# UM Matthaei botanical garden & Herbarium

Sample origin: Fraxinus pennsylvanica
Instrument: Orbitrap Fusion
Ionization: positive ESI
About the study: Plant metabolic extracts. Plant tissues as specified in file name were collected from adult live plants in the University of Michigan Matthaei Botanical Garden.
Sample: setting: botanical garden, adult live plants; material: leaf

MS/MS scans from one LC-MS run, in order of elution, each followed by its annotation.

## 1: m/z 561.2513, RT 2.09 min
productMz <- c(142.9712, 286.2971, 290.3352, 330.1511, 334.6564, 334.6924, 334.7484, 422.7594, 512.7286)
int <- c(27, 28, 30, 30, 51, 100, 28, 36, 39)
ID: Unknown.

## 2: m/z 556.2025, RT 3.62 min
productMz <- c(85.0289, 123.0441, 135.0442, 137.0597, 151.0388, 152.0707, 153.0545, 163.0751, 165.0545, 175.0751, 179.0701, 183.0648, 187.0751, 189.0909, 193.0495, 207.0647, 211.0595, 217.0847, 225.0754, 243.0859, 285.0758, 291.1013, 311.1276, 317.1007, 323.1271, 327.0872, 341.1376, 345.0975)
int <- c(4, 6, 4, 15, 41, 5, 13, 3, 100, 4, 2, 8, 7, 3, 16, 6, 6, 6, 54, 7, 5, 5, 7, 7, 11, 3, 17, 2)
label <- c(NA, "C7H7O2+", NA, "C8H9O2+", "C8H7O3+", "C8H10NO2+", "C8H9O3+", NA, "C9H9O3+", "C11H11O2+", NA, "C9H11O4+", "C12H11O2+", NA, "C10H9O4+", "C11H11O4+", "C10H11O5+", "C13H13O3+", "C11H13O5+", "C11H15O6+", "C16H13O5+", "C19H15O3+", "C19H19O4+", "C17H17O6+", NA, NA, "C20H21O5+", NA)
ID: C25H34NO13+; most likely C25H30O13 as [M+NH4]+. No structure assigned. (p = 0.99).
Ranked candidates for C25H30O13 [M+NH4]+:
- CC=C1C2OC=C(C(=O)OC)C1CC(=O)OCC(c1ccc(O)c(O)c1)OCC1OC(O2)C(O)C(O)C1O (12%)
- none of these (88%)

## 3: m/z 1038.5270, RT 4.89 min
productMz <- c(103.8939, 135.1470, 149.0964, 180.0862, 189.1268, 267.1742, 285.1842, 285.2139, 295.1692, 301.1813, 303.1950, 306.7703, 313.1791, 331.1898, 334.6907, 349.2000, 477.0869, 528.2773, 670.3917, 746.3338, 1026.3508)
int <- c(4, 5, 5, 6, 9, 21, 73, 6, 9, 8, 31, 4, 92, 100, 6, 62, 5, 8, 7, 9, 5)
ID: Not annotated.
